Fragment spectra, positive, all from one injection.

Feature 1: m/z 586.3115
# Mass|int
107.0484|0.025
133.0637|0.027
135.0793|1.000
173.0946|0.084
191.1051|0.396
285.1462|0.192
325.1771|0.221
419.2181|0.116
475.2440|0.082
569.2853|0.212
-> C36H44NO6+; most likely C36H40O6 as [M+NH4]+. No structure assigned. Likely class: Benzene and substituted derivatives. Confidence 0.95. Observed at 758 s.
Ranked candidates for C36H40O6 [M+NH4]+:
CC(C)(c1ccc(O)cc1)c1ccc(OCC(O)COc2ccc(C(C)(C)c3ccc(OCC4CO4)cc3)cc2)cc1 (0.22)
CC1(C)c2ccc(cc2)OCC(O)COc2ccc(cc2)C(C)(C)c2ccc(cc2)OCC(O)COc2ccc1cc2 (0.22)
something else (0.56)
Peaks:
135.0793 = C9H11O+
173.0946 = C12H13O+
191.1051 = C12H15O2+
285.1462 = C18H21O3+
325.1771 = C21H25O3+
419.2181 = C27H31O4+ (C9H13NO2 lost)
475.2440 = C30H35O5+ (C6H9NO lost)
569.2853 = C36H41O6+ (NH3 lost)

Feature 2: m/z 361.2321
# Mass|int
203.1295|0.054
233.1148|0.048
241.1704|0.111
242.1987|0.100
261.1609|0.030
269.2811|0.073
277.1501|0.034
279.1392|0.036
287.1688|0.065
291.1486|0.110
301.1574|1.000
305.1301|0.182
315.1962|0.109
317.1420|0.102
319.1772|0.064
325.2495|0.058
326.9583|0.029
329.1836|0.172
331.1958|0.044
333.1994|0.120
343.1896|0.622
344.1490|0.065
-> No confident match or formula. Observed at 821 s.

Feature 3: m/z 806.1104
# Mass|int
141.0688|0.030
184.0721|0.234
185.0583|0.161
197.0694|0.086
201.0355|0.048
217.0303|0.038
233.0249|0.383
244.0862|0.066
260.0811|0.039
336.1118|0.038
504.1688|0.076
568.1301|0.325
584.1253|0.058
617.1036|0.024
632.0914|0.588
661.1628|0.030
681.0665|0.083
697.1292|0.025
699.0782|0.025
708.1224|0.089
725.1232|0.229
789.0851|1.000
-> No confident match or formula. Observed at 734 s.

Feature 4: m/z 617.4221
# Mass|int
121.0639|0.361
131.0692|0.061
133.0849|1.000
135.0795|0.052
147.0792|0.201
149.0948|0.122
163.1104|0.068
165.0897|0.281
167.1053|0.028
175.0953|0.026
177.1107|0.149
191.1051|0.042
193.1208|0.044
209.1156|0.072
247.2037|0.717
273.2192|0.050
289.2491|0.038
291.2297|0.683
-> Formula C33H60O10, ion [M+H]+. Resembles Nonoxynol-9 (CCCCCCCCCc1ccc(OCCOCCOCCOCCOCCOCCOCCOCCOCCO)cc1) but not peak for peak; possibly an isomer. (Phenol ethers). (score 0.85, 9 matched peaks). Observed at 875 s.
Peaks:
121.0639 = C8H9O+
133.0849 = C6H13O3+
147.0792 = C10H11O+
149.0948 = C10H13O+
165.0897 = C10H13O2+
177.1107 = C8H17O4+
247.2037 = C17H27O+
273.2192 = C19H29O+
291.2297 = C19H31O2+

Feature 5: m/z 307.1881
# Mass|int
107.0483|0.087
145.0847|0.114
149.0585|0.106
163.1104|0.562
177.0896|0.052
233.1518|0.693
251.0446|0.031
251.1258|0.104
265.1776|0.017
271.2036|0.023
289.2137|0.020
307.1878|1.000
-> Composition C18H27O4+; not identified further. Confidence 0.94. Observed at 724 s.
Peaks:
107.0483 = C7H7O+
145.0847 = C7H13O3+ (C11H14O lost)
149.0585 = C9H9O2+ (C9H18O2 lost)
163.1104 = C11H15O+ (C7H12O3 lost)
177.0896 = C11H13O2+ (C7H14O2 lost)
233.1518 = C15H21O2+ (C3H6O2 lost)
251.1258 = C14H19O4+ (C4H8 lost)
307.1878 = precursor

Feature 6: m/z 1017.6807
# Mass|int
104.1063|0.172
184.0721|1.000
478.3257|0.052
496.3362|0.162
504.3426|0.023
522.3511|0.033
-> Not annotated. Observed at 1073 s.

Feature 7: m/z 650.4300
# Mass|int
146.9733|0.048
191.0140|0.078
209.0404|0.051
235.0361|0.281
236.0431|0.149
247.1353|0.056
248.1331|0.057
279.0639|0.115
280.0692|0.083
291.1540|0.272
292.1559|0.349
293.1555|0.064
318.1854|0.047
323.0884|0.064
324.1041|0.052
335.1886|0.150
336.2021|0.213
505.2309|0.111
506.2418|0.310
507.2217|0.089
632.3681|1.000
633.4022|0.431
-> No confident match or formula. Observed at 969 s.

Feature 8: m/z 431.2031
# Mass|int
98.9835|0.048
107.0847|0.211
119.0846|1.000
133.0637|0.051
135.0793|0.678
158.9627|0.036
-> Composition C24H31O7+; not identified further. Confidence 0.98. Observed at 480 s.
Peaks:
107.0847 = C8H11+
119.0846 = C9H11+
133.0637 = C9H9O+
135.0793 = C9H11O+

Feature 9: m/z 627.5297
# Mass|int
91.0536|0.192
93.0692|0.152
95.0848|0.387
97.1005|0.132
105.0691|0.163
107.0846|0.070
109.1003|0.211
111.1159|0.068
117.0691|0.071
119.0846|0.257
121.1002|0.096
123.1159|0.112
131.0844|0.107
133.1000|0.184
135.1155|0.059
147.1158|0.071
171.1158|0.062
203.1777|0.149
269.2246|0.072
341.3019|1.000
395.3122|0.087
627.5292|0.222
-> C41H71O4+; most likely C41H72O5 as [M+H-H2O]+. No structure assigned. Likely class: Glycerolipids. Confidence 0.95. Observed at 814 s.
Peaks:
91.0536 = C7H7+
93.0692 = C7H9+
95.0848 = C7H11+
97.1005 = C7H13+
105.0691 = C8H9+
107.0846 = C8H11+
109.1003 = C8H13+
111.1159 = C8H15+
117.0691 = C9H9+
119.0846 = C9H11+
121.1002 = C9H13+
123.1159 = C9H15+
131.0844 = C10H11+
133.1000 = C10H13+
135.1155 = C10H15+
147.1158 = C11H15+
171.1158 = C13H15+
203.1777 = C15H23+
269.2246 = C20H29+
341.3019 = C21H41O3+
395.3122 = C24H43O4+
627.5292 = precursor

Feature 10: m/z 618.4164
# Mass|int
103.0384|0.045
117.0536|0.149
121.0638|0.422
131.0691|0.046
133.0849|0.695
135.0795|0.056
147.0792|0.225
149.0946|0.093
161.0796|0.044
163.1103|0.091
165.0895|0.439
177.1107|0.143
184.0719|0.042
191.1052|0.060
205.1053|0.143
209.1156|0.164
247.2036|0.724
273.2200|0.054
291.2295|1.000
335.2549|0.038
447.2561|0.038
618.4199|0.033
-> C32H60NO10+; most likely C32H56O10 as [M+NH4]+. No structure assigned. Likely class: Benzene and substituted derivatives. Confidence 0.92. Observed at 955 s.
Ranked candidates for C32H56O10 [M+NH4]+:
CCCCCCCCCc1ccc(OCCOCCOCCOCCOCCOCCOCCOCCC(=O)O)cc1 (0.48)
CCCCCCCCCc1ccc(OCCOCCOCCOCCOCCOCCOCCOCC(=O)OC)cc1 (0.06)
something else (0.46)
Peaks:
103.0384 = C4H7O3+
117.0536 = C5H9O3+
121.0638 = C8H9O+
131.0691 = C6H11O3+
133.0849 = C6H13O3+
135.0795 = C9H11O+
147.0792 = C10H11O+
149.0946 = C10H13O+
161.0796 = C7H13O4+
163.1103 = C11H15O+
165.0895 = C10H13O2+
177.1107 = C8H17O4+
191.1052 = C12H15O2+
205.1053 = C9H17O5+
209.1156 = C12H17O3+
247.2036 = C17H27O+
273.2200 = C19H29O+
291.2295 = C19H31O2+
618.4199 = precursor

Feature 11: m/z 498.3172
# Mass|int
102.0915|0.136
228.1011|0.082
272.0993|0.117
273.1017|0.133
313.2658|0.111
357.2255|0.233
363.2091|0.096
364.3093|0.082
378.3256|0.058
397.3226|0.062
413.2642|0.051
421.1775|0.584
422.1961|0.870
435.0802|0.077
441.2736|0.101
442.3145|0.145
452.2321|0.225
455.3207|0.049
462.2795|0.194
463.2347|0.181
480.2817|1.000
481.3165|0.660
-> Not annotated. Observed at 758 s.

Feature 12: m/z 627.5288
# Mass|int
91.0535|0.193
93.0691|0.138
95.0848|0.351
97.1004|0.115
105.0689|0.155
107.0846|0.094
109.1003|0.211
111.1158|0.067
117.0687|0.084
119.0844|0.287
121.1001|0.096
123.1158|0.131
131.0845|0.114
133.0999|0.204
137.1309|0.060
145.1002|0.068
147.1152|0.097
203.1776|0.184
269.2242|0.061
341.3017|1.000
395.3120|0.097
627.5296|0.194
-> C41H71O4+; most likely C41H72O5 as [M+H-H2O]+. No structure assigned. Likely class: Glycerolipids. Confidence 0.95. Observed at 738 s.
Peaks:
91.0535 = C7H7+
93.0691 = C7H9+
95.0848 = C7H11+
97.1004 = C7H13+
105.0689 = C8H9+
107.0846 = C8H11+
109.1003 = C8H13+
111.1158 = C8H15+
117.0687 = C9H9+
119.0844 = C9H11+
121.1001 = C9H13+
123.1158 = C9H15+
131.0845 = C10H11+
133.0999 = C10H13+
137.1309 = C10H17+
145.1002 = C11H13+
147.1152 = C11H15+
203.1776 = C15H23+
269.2242 = C20H29+
341.3017 = C21H41O3+
395.3120 = C24H43O4+
627.5296 = precursor

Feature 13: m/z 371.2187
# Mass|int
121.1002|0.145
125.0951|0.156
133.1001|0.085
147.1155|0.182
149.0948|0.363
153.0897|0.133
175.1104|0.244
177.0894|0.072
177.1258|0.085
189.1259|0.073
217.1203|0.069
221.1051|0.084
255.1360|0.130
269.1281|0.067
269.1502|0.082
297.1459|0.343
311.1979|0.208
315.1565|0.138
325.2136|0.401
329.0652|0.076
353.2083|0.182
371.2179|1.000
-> Composition C23H31O4+; not identified further. Confidence 0.99. Observed at 763 s.
Peaks:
121.1002 = C9H13+
125.0951 = C8H13O+
133.1001 = C10H13+
147.1155 = C11H15+
149.0948 = C10H13O+
153.0897 = C9H13O2+
175.1104 = C12H15O+ (C11H16O3 lost)
177.0894 = C11H13O2+ (C12H18O2 lost)
177.1258 = C12H17O+ (C11H14O3 lost)
189.1259 = C13H17O+ (C10H14O3 lost)
217.1203 = C14H17O2+ (C9H14O2 lost)
255.1360 = C17H19O2+ (C6H12O2 lost)
297.1459 = C19H21O3+ (C4H10O lost)
311.1979 = C21H27O2+ (C2H4O2 lost)
315.1565 = C19H23O4+ (C4H8 lost)
325.2136 = C22H29O2+ (CH2O2 lost)
353.2083 = C23H29O3+ (H2O lost)
371.2179 = precursor

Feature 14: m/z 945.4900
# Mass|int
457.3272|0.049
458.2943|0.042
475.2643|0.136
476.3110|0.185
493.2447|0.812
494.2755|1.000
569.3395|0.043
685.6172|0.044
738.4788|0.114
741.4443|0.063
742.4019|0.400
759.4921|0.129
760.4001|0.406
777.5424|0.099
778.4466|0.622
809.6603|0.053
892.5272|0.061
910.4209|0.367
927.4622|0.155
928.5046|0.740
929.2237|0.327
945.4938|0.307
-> No annotation. Observed at 877 s.

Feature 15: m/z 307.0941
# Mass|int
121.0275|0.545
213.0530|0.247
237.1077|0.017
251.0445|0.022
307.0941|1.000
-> C19H15O4+; most likely C19H14O4 as [M+H]+. No structure assigned. Likely class: Benzene and substituted derivatives. Confidence 0.92. Observed at 508 s.
Ranked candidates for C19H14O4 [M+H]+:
O=C(c1ccc(O)cc1)c1ccc(O)cc1-c1ccc(O)cc1 (0.16)
[4-(4-hydroxyphenoxy)phenyl]-(4-hydroxyphenyl)methanone, O=C(c1ccc(O)cc1)c1ccc(Oc2ccc(O)cc2)cc1 (0.04)
something else (0.80)
Peaks:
121.0275 = C7H5O2+ (C12H10O2 lost)
213.0530 = C13H9O3+ (C6H6O lost)
307.0941 = precursor

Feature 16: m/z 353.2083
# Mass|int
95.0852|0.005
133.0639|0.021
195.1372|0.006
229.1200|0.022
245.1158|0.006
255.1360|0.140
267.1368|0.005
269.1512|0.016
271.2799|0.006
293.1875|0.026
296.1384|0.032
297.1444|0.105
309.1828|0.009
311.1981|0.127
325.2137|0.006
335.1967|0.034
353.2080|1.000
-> Composition C23H29O3+; not identified further. Confidence 0.97. Observed at 807 s.
Peaks:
133.0639 = C9H9O+
195.1372 = C12H19O2+ (C11H10O lost)
229.1200 = C15H17O2+ (C8H12O lost)
245.1158 = C15H17O3+ (C8H12 lost)
255.1360 = C17H19O2+ (C6H10O lost)
269.1512 = C18H21O2+ (C5H8O lost)
293.1875 = C21H25O+ (C2H4O2 lost)
296.1384 = C19H20O3+•
309.1828 = C21H25O2+ (C2H4O lost)
311.1981 = C21H27O2+ (C2H2O lost)
325.2137 = C22H29O2+ (CO lost)
335.1967 = C23H27O2+ (H2O lost)
353.2080 = precursor

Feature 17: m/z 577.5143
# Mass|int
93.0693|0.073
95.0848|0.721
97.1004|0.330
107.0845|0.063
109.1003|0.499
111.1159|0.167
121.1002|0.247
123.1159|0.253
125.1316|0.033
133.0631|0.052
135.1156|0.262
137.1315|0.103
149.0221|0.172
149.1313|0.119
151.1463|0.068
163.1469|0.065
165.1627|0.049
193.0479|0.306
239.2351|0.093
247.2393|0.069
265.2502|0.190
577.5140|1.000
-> Composition C37H69O4+; not identified further. Likely class: Glycerolipids. Confidence 1.00. Observed at 631 s.
Peaks:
93.0693 = C7H9+
95.0848 = C7H11+
97.1004 = C7H13+
107.0845 = C8H11+
109.1003 = C8H13+
111.1159 = C8H15+
121.1002 = C9H13+
123.1159 = C9H15+
125.1316 = C9H17+
133.0631 = C9H9O+
135.1156 = C10H15+
137.1315 = C10H17+
149.1313 = C11H17+
151.1463 = C11H19+
163.1469 = C12H19+
165.1627 = C12H21+
239.2351 = C16H31O+
247.2393 = C18H31+
265.2502 = C18H33O+
577.5140 = precursor

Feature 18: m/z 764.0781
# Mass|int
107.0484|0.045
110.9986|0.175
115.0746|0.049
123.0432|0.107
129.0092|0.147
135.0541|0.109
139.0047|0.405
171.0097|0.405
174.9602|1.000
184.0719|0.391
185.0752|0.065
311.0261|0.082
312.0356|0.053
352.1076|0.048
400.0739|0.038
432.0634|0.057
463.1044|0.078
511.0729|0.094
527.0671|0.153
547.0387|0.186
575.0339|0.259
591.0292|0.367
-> Not annotated. Observed at 715 s.

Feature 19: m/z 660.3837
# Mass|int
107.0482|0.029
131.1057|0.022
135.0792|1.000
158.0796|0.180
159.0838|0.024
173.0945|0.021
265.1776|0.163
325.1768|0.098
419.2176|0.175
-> C40H54NO7+; most likely C40H50O7 as [M+NH4]+. No structure assigned. Likely class: Benzene and substituted derivatives. Confidence 0.99. Observed at 940 s.
Ranked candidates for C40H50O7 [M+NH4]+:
CCCCOCC(O)COc1ccc(C(C)(C)c2ccc(OCC(O)COc3ccc(C(C)(C)c4ccc(O)cc4)cc3)cc2)cc1 (in silico) (0.17)
CC(C)COCC(O)COc1ccc(C(C)(C)c2ccc(OCC(O)COc3ccc(C(C)(C)c4ccc(O)cc4)cc3)cc2)cc1 (in silico) (0.03)
something else (0.80)
Peaks:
135.0792 = C9H11O+
158.0796 = C7H12NO3+
265.1776 = C16H25O3+
325.1768 = C21H25O3+
419.2176 = C27H31O4+

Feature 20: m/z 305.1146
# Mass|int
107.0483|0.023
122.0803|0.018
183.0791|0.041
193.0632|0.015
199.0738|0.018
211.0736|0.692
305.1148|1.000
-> C20H17O3+; most likely C20H16O3 as [M+H]+. No structure assigned. Confidence 0.90. Observed at 551 s.
Ranked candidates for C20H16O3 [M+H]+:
4-[2,2-bis(4-hydroxyphenyl)ethenyl]phenol, Oc1ccc(C=C(c2ccc(O)cc2)c2ccc(O)cc2)cc1 (0.19)
Cc1cc(C(=C2C=CC(=O)C=C2)c2ccc(O)cc2)ccc1O (0.14)
something else (0.67)
Peaks:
183.0791 = C13H11O+ (C7H6O2 lost)
211.0736 = C14H11O2+ (C6H6O lost)
305.1148 = precursor

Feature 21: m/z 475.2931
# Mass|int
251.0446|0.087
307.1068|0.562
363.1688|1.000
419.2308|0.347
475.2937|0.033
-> C28H44O4P+; most likely C28H43O4P as [M+H]+. No structure assigned. Likely class: Organic phosphoric acids and derivatives. Confidence 0.99. Observed at 1018 s.
Ranked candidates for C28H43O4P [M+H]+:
bis(2,4-ditert-butylphenyl) hydrogen phosphate, CC(C)(C)c1ccc(OP(=O)(O)Oc2ccc(C(C)(C)C)cc2C(C)(C)C)c(C(C)(C)C)c1 (0.36)
something else (0.64)
Peaks:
251.0446 = C12H12O4P+
307.1068 = C16H20O4P+ (C12H24 lost)
363.1688 = C20H28O4P+ (C8H16 lost)
419.2308 = C24H36O4P+ (C4H8 lost)
475.2937 = precursor

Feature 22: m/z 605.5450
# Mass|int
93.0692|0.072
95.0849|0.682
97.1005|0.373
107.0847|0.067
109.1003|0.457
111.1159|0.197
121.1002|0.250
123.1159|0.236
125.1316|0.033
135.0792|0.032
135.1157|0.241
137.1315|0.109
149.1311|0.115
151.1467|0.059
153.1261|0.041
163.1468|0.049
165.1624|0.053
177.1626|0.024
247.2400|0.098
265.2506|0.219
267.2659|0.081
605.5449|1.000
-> C39H73O4+; most likely C39H74O5 as [M+H-H2O]+. No structure assigned. Likely class: Glycerolipids. Confidence 0.95. Observed at 687 s.
Peaks:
93.0692 = C7H9+
95.0849 = C7H11+
97.1005 = C7H13+
107.0847 = C8H11+
109.1003 = C8H13+
111.1159 = C8H15+
121.1002 = C9H13+
123.1159 = C9H15+
125.1316 = C9H17+
135.0792 = C9H11O+
135.1157 = C10H15+
137.1315 = C10H17+
149.1311 = C11H17+
151.1467 = C11H19+
153.1261 = C10H17O+
163.1468 = C12H19+
165.1624 = C12H21+
247.2400 = C18H31+
265.2506 = C18H33O+
267.2659 = C18H35O+
605.5449 = precursor

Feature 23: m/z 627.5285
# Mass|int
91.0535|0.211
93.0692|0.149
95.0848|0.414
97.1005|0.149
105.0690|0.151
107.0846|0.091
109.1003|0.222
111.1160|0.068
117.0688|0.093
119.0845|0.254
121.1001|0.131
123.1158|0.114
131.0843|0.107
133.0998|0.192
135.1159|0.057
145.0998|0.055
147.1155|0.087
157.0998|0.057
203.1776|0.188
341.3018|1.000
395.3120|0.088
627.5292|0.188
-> C41H71O4+; most likely C41H72O5 as [M+H-H2O]+. No structure assigned. Likely class: Glycerolipids. Confidence 0.95. Observed at 672 s.
Peaks:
91.0535 = C7H7+
93.0692 = C7H9+
95.0848 = C7H11+
97.1005 = C7H13+
105.0690 = C8H9+
107.0846 = C8H11+
109.1003 = C8H13+
111.1160 = C8H15+
117.0688 = C9H9+
119.0845 = C9H11+
121.1001 = C9H13+
123.1158 = C9H15+
131.0843 = C10H11+
133.0998 = C10H13+
135.1159 = C10H15+
145.0998 = C11H13+
147.1155 = C11H15+
157.0998 = C12H13+
203.1776 = C15H23+
341.3018 = C21H41O3+
395.3120 = C24H43O4+
627.5292 = precursor

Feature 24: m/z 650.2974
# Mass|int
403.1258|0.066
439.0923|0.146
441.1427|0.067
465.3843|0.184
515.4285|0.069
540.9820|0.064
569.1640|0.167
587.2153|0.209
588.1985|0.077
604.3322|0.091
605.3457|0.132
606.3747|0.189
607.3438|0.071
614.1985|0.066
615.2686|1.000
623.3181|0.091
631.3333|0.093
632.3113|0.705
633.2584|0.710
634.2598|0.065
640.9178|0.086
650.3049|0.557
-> No annotation. Observed at 525 s.

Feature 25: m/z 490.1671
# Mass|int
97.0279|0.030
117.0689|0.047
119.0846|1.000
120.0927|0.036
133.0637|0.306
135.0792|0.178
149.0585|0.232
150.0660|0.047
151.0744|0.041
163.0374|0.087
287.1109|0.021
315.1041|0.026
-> The ion is best explained as C24H28NO10+. Observed at 513 s.
Peaks:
117.0689 = C9H9+
119.0846 = C9H11+
133.0637 = C9H9O+
135.0792 = C9H11O+
149.0585 = C9H9O2+
151.0744 = C9H11O2+
163.0374 = C9H7O3+

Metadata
Source: Homo sapiens
MS platform: LTQ Orbitrap Velos
Study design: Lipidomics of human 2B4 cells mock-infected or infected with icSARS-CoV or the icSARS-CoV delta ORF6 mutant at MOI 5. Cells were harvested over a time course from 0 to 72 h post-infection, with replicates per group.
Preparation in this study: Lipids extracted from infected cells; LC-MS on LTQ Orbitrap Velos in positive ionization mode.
Material: cells
Method: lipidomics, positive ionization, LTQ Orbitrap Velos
Time: 60 h post-infection
Treatment: icSARS-CoV infection
Dose: MOI 5
Strain: 2B4
Project: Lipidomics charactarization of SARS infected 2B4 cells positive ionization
